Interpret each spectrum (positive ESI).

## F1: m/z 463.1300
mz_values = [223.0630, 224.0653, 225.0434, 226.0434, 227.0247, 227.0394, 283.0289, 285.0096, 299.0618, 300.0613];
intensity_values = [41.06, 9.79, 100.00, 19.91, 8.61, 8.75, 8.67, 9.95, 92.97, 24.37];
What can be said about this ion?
Ion formula C23H22F3N2O3S+; adduct and structure open. tR 9.1 min.

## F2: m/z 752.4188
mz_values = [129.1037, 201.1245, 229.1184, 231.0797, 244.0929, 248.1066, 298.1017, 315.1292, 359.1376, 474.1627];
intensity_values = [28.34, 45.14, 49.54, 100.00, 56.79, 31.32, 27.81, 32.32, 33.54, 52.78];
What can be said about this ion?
Formula C42H51F2N9O2 ([M+H]+), rings plus double bonds: 21. No structure assigned. tR 7.4 min.
Assigned peaks: 201.1245 = C7H14FN6+; 229.1184 = C11H13N6+; 359.1376 = C15H16FN8O2+

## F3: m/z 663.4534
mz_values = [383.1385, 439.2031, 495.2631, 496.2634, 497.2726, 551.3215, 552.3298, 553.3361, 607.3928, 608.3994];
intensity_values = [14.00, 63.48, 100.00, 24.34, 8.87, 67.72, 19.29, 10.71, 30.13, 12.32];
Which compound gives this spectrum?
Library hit: Tris(2,4-di-tert-butylphenyl)phosphate; C42H63O4P; [M+H]+; CC(C)(C)c1ccc(OP(=O)(Oc2ccc(C(C)(C)C)cc2C(C)(C)C)Oc2ccc(C(C)(C)C)cc2C(C)(C)C)c(C(C)(C)C)c1. Regioisomers cannot be ruled out by MS2. Class: Organic acids and derivatives > Organic phosphoric acids and derivatives. tR 9.9 min.
Assigned peaks: 383.1385 = C22H24O4P+; 439.2031 = C26H32O4P+; 495.2631 = C30H40O4P+; 607.3928 = C38H56O4P+ loss of C4H8; 608.3994 = C38H57O4P+•

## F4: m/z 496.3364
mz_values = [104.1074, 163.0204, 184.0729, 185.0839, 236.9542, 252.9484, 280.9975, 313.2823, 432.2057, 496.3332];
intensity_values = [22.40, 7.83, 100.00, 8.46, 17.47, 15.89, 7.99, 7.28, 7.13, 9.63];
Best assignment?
lysophosphatidylcholine; LPC 16:0; C24H50NO7P; [M+H]+. tR 9.0 min.
Assigned peaks: 104.1074 = C5H14NO+; 184.0729 = C5H15NO4P+; 496.3332 = precursor

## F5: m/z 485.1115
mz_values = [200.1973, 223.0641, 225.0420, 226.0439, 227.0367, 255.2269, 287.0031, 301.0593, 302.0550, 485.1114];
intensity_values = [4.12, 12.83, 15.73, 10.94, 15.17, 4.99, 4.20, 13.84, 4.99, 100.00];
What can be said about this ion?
Ion formula C23H21F3N2NaO3S+; adduct and structure open. This ion alone may not settle the call. tR 9.1 min.

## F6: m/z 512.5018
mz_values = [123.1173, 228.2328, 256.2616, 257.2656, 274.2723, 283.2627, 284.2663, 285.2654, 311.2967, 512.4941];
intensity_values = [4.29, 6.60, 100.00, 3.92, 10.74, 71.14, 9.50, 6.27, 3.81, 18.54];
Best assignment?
Ion formula C32H66NO3+; adduct and structure open. Class: Fatty Acyls. tR 9.5 min.
Assigned peaks: 123.1173 = C9H15+; 228.2328 = C14H30NO+; 256.2616 = C16H34NO+; 274.2723 = C16H36NO2+; 283.2627 = C18H35O2+

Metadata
Acquired on: maXis
Run type: blank
Method: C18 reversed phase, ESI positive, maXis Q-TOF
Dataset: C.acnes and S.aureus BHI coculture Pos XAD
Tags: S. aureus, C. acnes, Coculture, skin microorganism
